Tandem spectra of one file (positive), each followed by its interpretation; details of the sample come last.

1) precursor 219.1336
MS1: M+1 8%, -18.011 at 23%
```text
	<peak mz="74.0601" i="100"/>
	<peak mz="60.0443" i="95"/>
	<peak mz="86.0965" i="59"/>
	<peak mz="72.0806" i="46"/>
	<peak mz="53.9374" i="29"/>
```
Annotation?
C9H19N2O4+; most likely C9H18N2O4 as [M+H]+. No structure assigned. Class: Carboxylic acids and derivatives. RT = 40 s Energy setting: 50.
Assigned peaks: 86.0965 C5H12N+ loss of C4H7NO4; 74.0601 C3H8NO+ loss of C6H11NO3; 72.0806 C4H10N+ loss of C5H9NO4; 60.0443 C2H6NO+ loss of C7H13NO3
Candidates for C9H18N2O4 [M+H]+, with the chance of each: 0.06 Leu-Ser, CC(C)CC(N)C(=O)NC(CO)C(=O)O; 0.06 Serylleucine, CC(C)CC(NC(=O)C(N)CO)C(=O)O; 0.88 something else

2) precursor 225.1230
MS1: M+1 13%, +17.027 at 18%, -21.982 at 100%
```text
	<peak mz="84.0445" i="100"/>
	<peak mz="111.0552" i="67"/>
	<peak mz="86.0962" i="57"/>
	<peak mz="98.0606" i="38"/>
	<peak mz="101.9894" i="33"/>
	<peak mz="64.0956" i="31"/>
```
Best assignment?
The ion is C11H17N2O3+. RT = 40 s Energy setting: 50.
Assigned peaks: 111.0552 C5H7N2O+ loss of C6H10O2; 98.0606 C5H8NO+ loss of C6H9NO2; 86.0962 C5H12N+ loss of C6H5NO3; 84.0445 C4H6NO+ loss of C7H11NO2

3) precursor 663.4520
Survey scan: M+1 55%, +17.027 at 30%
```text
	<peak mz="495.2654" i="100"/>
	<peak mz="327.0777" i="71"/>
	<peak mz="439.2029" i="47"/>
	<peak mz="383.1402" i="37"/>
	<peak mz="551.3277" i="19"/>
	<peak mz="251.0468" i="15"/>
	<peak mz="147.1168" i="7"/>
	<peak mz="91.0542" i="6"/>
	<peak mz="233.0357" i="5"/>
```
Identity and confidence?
Unassigned. RT = 40 s Energy setting: 50.

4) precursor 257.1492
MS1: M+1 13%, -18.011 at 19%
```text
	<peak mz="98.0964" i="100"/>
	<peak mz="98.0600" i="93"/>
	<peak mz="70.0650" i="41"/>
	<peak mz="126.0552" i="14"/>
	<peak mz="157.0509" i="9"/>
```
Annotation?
C12H21N2O4+; most likely C12H20N2O4 as [M+H]+. No structure assigned. Class: Carboxylic acids and derivatives. RT = 41 s Energy setting: 50.
Assigned peaks: 126.0552 C6H8NO2+ loss of C6H13NO2; 98.0964 C6H12N+ loss of C6H9NO4; 98.0600 C5H8NO+ loss of C7H13NO3; 70.0650 C4H8N+ loss of C8H13NO4

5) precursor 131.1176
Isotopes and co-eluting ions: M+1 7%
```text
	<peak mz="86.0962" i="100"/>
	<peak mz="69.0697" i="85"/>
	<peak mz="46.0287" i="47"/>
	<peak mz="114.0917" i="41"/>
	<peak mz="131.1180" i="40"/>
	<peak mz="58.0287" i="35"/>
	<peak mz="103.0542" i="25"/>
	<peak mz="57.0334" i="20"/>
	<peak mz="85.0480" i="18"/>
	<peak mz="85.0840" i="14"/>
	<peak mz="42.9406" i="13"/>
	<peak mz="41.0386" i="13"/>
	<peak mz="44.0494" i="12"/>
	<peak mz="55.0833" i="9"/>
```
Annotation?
C6H15N2O+; most likely C6H14N2O as [M+H]+. No structure assigned. Class: Carboxylic acids and derivatives. RT = 41 s Energy setting: 50.
Assigned peaks: 131.1180 precursor; 114.0917 C6H12NO+ loss of NH3; 86.0962 C5H12N+ loss of CH3NO; 69.0697 C5H9+ loss of CH6N2O; 58.0287 C2H4NO+ loss of C4H11N; 57.0334 C3H5O+ loss of C3H10N2; 46.0287 CH4NO+ loss of C5H11N; 44.0494 C2H6N+ loss of C4H9NO; 41.0386 C3H5+ loss of C3H10N2O
Candidates for C6H14N2O [M+H]+, with the chance of each: 0.45 N-(5-aminopentyl)formamide, NCCCCCNC=O; 0.55 something else

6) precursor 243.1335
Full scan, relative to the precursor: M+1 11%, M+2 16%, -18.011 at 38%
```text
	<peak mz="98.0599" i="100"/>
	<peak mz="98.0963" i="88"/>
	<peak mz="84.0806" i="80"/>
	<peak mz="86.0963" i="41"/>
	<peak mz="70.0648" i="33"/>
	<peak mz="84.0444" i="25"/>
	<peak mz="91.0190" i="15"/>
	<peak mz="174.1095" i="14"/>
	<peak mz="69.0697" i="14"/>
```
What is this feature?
The ion is C11H19N2O4+. RT = 41 s Energy setting: 50.
Assigned peaks: 98.0963 C6H12N+ loss of C5H7NO4; 98.0599 C5H8NO+ loss of C6H11NO3; 86.0963 C5H12N+ loss of C6H7NO4; 84.0806 C5H10N+ loss of C6H9NO4; 84.0444 C4H6NO+ loss of C7H13NO3; 70.0648 C4H8N+ loss of C7H11NO4; 69.0697 C5H9+ loss of C6H10N2O4

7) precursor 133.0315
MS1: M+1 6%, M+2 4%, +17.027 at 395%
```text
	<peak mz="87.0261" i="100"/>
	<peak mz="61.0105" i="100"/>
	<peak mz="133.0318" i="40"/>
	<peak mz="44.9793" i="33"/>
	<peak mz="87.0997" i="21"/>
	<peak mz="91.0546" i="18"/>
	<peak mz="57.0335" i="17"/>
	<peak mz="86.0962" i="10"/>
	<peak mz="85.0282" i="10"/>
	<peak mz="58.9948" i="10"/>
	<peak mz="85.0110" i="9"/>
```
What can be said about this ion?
Level 4: C5H9O2S+. RT = 41 s Energy setting: 50.
Assigned peaks: 133.0318 precursor; 87.0261 C4H7S+ loss of CH2O2; 85.0282 C4H5O2+ loss of CH4S; 85.0110 C4H5S+ loss of CH4O2; 61.0105 C2H5S+ loss of C3H4O2; 58.9948 C2H3S+ loss of C3H6O2; 57.0335 C3H5O+ loss of C2H4OS; 44.9793 CHS+ loss of C4H8O2

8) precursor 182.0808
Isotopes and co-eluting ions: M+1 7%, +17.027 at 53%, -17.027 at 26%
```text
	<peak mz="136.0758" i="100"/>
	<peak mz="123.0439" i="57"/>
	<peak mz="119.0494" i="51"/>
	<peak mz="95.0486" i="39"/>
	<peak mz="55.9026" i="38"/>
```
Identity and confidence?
C9H12NO3+; most likely C9H11NO3 as [M+H]+. No structure assigned. RT = 41 s Energy setting: 50.
Assigned peaks: 136.0758 C8H10NO+ loss of CH2O2; 123.0439 C7H7O2+ loss of C2H5NO; 119.0494 C8H7O+ loss of CH5NO2; 95.0486 C6H7O+ loss of C3H5NO2
Candidates for C9H11NO3 [M+H]+, with the chance of each: 0.42 Tyrosine, NC(Cc1ccc(O)cc1)C(=O)O; 0.07 o-Tyrosine, NC(Cc1ccccc1O)C(=O)O; 0.05 3-Hydroxyphenylalanine, NC(Cc1cccc(O)c1)C(=O)O; 0.46 something else

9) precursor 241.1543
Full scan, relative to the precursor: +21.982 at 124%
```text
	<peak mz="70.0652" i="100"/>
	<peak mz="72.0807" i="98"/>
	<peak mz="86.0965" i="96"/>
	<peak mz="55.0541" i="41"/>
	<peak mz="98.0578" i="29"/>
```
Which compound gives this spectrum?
The ion is C12H21N2O3+. RT = 41 s Energy setting: 50.
Assigned peaks: 86.0965 C5H12N+ loss of C7H9NO3; 72.0807 C4H10N+ loss of C8H11NO3; 70.0652 C4H8N+ loss of C8H13NO3; 55.0541 C4H7+ loss of C8H14N2O3

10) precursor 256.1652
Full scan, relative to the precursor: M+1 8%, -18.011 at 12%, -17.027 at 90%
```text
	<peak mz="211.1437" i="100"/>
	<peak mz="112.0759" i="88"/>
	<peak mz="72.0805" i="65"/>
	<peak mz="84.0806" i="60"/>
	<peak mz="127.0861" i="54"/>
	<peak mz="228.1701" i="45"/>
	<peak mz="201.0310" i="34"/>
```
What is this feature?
The ion is C12H22N3O3+. Class: Carboxylic acids and derivatives. RT = 41 s Energy setting: 50.
Assigned peaks: 228.1701 C11H22N3O2+ loss of CO; 211.1437 C11H19N2O2+ loss of CH3NO; 127.0861 C6H11N2O+ loss of C6H11NO2; 112.0759 C6H10NO+ loss of C6H12N2O2; 84.0806 C5H10N+ loss of C7H12N2O3; 72.0805 C4H10N+ loss of C8H12N2O3

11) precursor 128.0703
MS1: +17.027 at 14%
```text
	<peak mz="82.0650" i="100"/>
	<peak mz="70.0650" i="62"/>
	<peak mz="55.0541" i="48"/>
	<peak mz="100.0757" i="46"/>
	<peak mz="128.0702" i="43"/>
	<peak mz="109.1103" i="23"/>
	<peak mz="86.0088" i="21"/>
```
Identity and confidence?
The ion is C6H10NO2+. RT = 41 s Energy setting: 50.
Assigned peaks: 128.0702 precursor; 100.0757 C5H10NO+ loss of CO; 82.0650 C5H8N+ loss of CH2O2; 70.0650 C4H8N+ loss of C2H2O2; 55.0541 C4H7+ loss of C2H3NO2

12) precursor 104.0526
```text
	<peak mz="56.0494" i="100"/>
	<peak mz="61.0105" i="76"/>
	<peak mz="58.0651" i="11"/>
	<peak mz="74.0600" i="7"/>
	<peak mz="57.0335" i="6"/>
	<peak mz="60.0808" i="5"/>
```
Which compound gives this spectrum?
The ion is C4H10NS+. May be an in-source fragment. RT = 41 s Energy setting: 50.
Assigned peaks: 61.0105 C2H5S+ loss of C2H5N; 60.0808 C3H10N+ loss of CS; 58.0651 C3H8N+ loss of CH2S; 56.0494 C3H6N+ loss of CH4S

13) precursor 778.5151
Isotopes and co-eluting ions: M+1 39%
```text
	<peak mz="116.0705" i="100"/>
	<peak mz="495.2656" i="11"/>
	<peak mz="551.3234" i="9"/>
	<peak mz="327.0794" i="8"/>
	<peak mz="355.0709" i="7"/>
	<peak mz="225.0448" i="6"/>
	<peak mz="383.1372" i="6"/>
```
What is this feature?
Unknown. RT = 41 s Energy setting: 50.

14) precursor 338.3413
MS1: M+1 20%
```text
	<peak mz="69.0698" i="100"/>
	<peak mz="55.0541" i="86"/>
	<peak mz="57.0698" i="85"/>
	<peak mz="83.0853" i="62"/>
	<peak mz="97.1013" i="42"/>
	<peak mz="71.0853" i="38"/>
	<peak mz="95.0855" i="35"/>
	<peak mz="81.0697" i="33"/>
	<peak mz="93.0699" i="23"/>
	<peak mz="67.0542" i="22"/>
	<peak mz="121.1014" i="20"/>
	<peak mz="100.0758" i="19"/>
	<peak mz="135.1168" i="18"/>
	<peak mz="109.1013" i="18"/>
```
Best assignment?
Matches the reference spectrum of FA 22:1 amide: C22H43NO, ion [M+H]+. Class: fatty acid amide. RT = 42 s Energy setting: 50.
Assigned peaks: 135.1168 C10H15+; 121.1014 C9H13+; 109.1013 C8H13+; 100.0758 C5H10NO+; 97.1013 C7H13+; 95.0855 C7H11+; 93.0699 C7H9+; 83.0853 C6H11+; 81.0697 C6H9+; 71.0853 C5H11+; 69.0698 C5H9+; 67.0542 C5H7+; 57.0698 C4H9+; 55.0541 C4H7+

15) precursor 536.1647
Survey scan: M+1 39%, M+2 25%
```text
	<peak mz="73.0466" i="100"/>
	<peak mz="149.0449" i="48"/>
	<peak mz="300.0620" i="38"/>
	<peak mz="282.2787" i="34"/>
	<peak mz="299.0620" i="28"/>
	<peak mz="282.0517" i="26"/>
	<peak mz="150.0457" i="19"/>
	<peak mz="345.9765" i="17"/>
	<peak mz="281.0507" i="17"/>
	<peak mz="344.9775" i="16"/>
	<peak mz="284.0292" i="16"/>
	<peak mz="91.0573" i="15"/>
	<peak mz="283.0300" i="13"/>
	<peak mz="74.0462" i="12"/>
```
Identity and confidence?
Unassigned. RT = 43 s Energy setting: 50.

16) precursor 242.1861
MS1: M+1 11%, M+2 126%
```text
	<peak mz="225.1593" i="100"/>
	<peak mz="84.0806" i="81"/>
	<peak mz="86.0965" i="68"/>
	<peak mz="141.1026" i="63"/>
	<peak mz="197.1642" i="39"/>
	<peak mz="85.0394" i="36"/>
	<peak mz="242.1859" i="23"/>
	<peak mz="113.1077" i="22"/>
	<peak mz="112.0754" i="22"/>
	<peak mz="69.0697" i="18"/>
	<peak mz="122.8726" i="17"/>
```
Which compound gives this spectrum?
C12H24N3O2+; most likely C12H23N3O2 as [M+H]+. No structure assigned. RT = 43 s Energy setting: 50.
Assigned peaks: 242.1859 precursor; 225.1593 C12H21N2O2+ loss of NH3; 197.1642 C11H21N2O+ loss of CH3NO; 141.1026 C7H13N2O+ loss of C5H11NO; 113.1077 C6H13N2+ loss of C6H11NO2; 112.0754 C6H10NO+ loss of C6H14N2O; 86.0965 C5H12N+ loss of C7H12N2O2; 85.0394 C3H5N2O+ loss of C9H19NO; 84.0806 C5H10N+ loss of C7H14N2O2; 69.0697 C5H9+ loss of C7H15N3O2
Candidates for C12H23N3O2 [M+H]+, with the chance of each: 0.34 3-(4-aminobutyl)-6-(2-methylpropyl)piperazine-2,5-dione, CC(C)CC1NC(=O)C(CCCCN)NC1=O; 0.12 3-(4-aminobutyl)-6-[(2S)-butan-2-yl]piperazine-2,5-dione, CCC(C)C1NC(=O)C(CCCCN)NC1=O (in silico); 0.54 something else

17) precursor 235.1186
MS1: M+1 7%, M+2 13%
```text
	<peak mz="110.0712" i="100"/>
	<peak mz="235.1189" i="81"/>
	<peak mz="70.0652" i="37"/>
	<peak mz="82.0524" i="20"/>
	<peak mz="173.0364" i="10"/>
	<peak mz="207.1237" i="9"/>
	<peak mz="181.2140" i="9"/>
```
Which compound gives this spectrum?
The ion is C11H15N4O2+. Class: Carboxylic acids and derivatives. RT = 43 s Energy setting: 50.
Assigned peaks: 235.1189 precursor; 207.1237 C10H15N4O+ loss of CO; 110.0712 C5H8N3+ loss of C6H7NO2; 70.0652 C4H8N+ loss of C7H7N3O2

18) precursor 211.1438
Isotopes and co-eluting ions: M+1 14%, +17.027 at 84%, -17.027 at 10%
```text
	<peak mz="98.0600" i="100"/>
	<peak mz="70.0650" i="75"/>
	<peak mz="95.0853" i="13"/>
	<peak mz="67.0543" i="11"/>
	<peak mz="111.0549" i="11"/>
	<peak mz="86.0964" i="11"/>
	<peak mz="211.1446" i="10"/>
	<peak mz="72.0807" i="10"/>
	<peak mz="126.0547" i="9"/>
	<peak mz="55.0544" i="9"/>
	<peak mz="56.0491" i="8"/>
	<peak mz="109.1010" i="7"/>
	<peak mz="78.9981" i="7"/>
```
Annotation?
The ion is C11H19N2O2+. Class: Carboxylic acids and derivatives. RT = 43 s Energy setting: 50.
Assigned peaks: 211.1446 precursor; 126.0547 C6H8NO2+ loss of C5H11N; 111.0549 C5H7N2O+ loss of C6H12O; 109.1010 C8H13+ loss of C3H6N2O2; 98.0600 C5H8NO+ loss of C6H11NO; 95.0853 C7H11+ loss of C4H8N2O2; 86.0964 C5H12N+ loss of C6H7NO2; 72.0807 C4H10N+ loss of C7H9NO2; 70.0650 C4H8N+ loss of C7H11NO2; 67.0543 C5H7+ loss of C6H12N2O2; 56.0491 C3H6N+ loss of C8H13NO2; 55.0544 C4H7+ loss of C7H12N2O2

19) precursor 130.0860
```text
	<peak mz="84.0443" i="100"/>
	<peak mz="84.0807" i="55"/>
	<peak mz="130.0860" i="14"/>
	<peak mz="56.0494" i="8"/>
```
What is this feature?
The ion is C6H12NO2+. Class: Carboxylic acids and derivatives. May be an in-source fragment. RT = 43 s Energy setting: 50.
Assigned peaks: 130.0860 precursor; 84.0807 C5H10N+ loss of CH2O2; 84.0443 C4H6NO+ loss of C2H6O; 56.0494 C3H6N+ loss of C3H6O2

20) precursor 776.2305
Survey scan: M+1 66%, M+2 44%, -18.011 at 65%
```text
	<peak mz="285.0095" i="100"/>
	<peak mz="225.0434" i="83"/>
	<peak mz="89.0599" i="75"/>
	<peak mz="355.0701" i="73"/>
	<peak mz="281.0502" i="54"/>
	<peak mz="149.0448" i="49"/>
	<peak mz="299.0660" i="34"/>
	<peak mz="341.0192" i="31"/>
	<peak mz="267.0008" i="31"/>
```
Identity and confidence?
No confident match or formula. RT = 43 s Energy setting: 50.

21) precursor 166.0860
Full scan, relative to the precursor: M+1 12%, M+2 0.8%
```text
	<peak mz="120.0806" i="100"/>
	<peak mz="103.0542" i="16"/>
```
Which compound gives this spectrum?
Level 2: Phenylalanine | C9H11NO2 | [M+H]+ | c1cccc(CC(N)C(=O)O)c1. (Organic acids and derivatives > Carboxylic acids and derivatives). RT = 43 s Energy setting: 50.
Assigned peaks: 120.0806 C8H10N+ loss of CH2O2; 103.0542 C8H7+ loss of CH5NO2

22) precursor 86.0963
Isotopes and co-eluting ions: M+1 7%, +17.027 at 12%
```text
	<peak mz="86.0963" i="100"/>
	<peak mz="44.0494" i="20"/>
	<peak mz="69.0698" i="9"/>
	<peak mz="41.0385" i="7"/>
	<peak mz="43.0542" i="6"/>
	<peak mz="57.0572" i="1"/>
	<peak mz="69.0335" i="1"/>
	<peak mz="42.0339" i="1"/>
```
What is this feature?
The ion is C5H12N+. May be an in-source fragment. RT = 43 s Energy setting: 50.
Assigned peaks: 86.0963 precursor; 69.0698 C5H9+ loss of NH3; 44.0494 C2H6N+ loss of C3H6; 43.0542 C3H7+ loss of C2H5N; 42.0339 C2H4N+ loss of C3H8; 41.0385 C3H5+ loss of C2H7N

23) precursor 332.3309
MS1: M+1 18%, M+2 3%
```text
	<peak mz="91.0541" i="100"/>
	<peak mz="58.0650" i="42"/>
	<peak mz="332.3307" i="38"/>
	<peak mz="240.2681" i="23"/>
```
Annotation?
Benzyl-dimethyl-tetradecylammonium, CCCCCCCCCCCCCC[N+](C)(C)Cc1ccccc1 or a close isomer (C23H42N, [M]+). Class: Benzene and substituted derivatives. RT = 44 s Energy setting: 50.
Assigned peaks: 332.3307 precursor; 240.2681 C16H34N+ loss of C7H8; 91.0541 C7H7+; 58.0650 C3H8N+
Candidates for C23H42N [M]+, with the chance of each: 0.97 Benzyl-dimethyl-tetradecylammonium, CCCCCCCCCCCCCC[N+](C)(C)Cc1ccccc1; 0.03 something else

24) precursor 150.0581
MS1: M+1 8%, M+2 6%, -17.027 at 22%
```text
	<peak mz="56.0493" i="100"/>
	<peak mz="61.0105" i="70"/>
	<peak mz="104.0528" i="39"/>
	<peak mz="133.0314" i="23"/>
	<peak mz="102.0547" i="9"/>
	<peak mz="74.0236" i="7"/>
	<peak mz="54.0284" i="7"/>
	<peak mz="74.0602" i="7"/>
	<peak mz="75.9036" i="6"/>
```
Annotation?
[M+H]+ of Methionine (C5H11NO2S); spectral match. CSCCC(N)C(=O)O. Compound class: Organic acids and derivatives > Carboxylic acids and derivatives. RT = 44 s Energy setting: 50.
Assigned peaks: 133.0314 C5H9O2S+ loss of NH3; 104.0528 C4H10NS+ loss of CH2O2; 102.0547 C4H8NO2+ loss of CH4S; 61.0105 C2H5S+ loss of C3H7NO2; 56.0493 C3H6N+ loss of C2H6O2S

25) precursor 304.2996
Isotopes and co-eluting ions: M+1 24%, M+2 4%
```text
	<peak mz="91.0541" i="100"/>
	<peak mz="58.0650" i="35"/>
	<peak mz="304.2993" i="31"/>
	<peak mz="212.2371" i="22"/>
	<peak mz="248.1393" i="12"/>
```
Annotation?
The ion is C21H38N+. Class: Benzene and substituted derivatives. RT = 44 s Energy setting: 50.
Assigned peaks: 304.2993 precursor; 212.2371 C14H30N+ loss of C7H8; 91.0541 C7H7+; 58.0650 C3H8N+

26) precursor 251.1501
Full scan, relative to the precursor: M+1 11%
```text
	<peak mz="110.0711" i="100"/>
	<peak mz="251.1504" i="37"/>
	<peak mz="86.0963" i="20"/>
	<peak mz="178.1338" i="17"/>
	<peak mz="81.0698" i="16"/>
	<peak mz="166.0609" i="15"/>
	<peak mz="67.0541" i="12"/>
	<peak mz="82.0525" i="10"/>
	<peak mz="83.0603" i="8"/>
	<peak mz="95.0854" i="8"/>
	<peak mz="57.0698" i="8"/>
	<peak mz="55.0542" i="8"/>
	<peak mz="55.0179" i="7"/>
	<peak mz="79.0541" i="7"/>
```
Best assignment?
The ion is C12H19N4O2+. Class: Carboxylic acids and derivatives. RT = 45 s Energy setting: 50.
Assigned peaks: 251.1504 precursor; 178.1338 C10H16N3+ loss of C2H3NO2; 166.0609 C7H8N3O2+ loss of C5H11N; 110.0711 C5H8N3+ loss of C7H11NO2; 95.0854 C7H11+ loss of C5H8N4O2; 86.0963 C5H12N+ loss of C7H7N3O2; 83.0603 C4H7N2+ loss of C8H12N2O2; 81.0698 C6H9+ loss of C6H10N4O2; 79.0541 C6H7+ loss of C6H12N4O2; 67.0541 C5H7+ loss of C7H12N4O2; 57.0698 C4H9+ loss of C8H10N4O2; 55.0542 C4H7+ loss of C8H12N4O2; 55.0179 C3H3O+ loss of C9H16N4O

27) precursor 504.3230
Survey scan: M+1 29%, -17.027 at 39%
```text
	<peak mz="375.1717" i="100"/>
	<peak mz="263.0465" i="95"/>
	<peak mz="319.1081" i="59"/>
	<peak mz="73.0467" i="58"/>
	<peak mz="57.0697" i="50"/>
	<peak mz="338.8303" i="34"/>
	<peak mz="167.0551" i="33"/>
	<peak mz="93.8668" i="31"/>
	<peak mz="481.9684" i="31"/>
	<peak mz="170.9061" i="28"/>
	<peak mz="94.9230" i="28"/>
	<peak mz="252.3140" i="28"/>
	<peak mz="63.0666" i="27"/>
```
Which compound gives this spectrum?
Not annotated. RT = 45 s Energy setting: 50.

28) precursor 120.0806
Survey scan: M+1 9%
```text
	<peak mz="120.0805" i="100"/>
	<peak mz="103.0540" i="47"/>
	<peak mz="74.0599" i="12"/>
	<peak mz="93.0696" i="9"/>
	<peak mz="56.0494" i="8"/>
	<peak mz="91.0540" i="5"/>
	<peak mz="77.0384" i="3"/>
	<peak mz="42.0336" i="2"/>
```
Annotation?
The ion is C8H10N+. May be an in-source fragment. RT = 45 s Energy setting: 50.
Assigned peaks: 120.0805 precursor; 103.0540 C8H7+ loss of NH3; 93.0696 C7H9+ loss of HCN; 91.0540 C7H7+ loss of CH3N; 77.0384 C6H5+ loss of C2H5N; 56.0494 C3H6N+ loss of C5H4; 42.0336 C2H4N+ loss of C6H6

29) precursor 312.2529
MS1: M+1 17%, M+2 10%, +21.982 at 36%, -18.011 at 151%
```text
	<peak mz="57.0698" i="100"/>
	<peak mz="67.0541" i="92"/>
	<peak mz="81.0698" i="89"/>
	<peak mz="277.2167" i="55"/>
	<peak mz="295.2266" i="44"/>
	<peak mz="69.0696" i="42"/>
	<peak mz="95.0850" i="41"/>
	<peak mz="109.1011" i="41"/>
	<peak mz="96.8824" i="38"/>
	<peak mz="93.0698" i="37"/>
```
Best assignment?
C18H34NO3+; most likely C18H30O3 as [M+NH4]+. No structure assigned. RT = 45 s Energy setting: 50.
Assigned peaks: 295.2266 C18H31O3+ loss of NH3; 277.2167 C18H29O2+ loss of H2O + NH3; 109.1011 C8H13+; 95.0850 C7H11+; 93.0698 C7H9+; 81.0698 C6H9+; 69.0696 C5H9+; 67.0541 C5H7+; 57.0698 C4H9+
Candidates for C18H30O3 [M+NH4]+, with the chance of each: 0.14 3,4-Dimethyl-5-pentyl-2-furanheptanoic acid, CCCCCc1oc(CCCCCCC(=O)O)c(C)c1C; 0.05 8-(3-hexylfuran-2-yl)octanoic acid, CCCCCCc1ccoc1CCCCCCCC(=O)O; 0.81 something else

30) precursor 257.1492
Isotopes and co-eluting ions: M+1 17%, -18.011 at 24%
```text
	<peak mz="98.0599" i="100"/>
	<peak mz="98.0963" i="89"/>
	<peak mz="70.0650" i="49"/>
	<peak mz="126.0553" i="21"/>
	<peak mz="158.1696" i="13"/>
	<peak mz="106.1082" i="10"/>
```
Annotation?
The ion is C12H21N2O4+. Class: Carboxylic acids and derivatives. RT = 46 s Energy setting: 50.
Assigned peaks: 126.0553 C6H8NO2+ loss of C6H13NO2; 98.0963 C6H12N+ loss of C6H9NO4; 98.0599 C5H8NO+ loss of C7H13NO3; 70.0650 C4H8N+ loss of C8H13NO4
Candidates for C12H20N2O4 [M+H]+, with the chance of each: 0.06 CCC(C)C(NC(=O)C1CCCN1C=O)C(=O)O (in silico); 0.04 CC(C)CC(NC(=O)C1CCCN1C=O)C(=O)O (in silico); 0.90 something else

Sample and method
Sample origin: Escherichia coli
Mass spectrometer: Thermo Orbitrap Exploris 240
Time: 4 h
Strain: clinical isolate
Treatment: untreated growth control
Material: culture supernatant
Dataset: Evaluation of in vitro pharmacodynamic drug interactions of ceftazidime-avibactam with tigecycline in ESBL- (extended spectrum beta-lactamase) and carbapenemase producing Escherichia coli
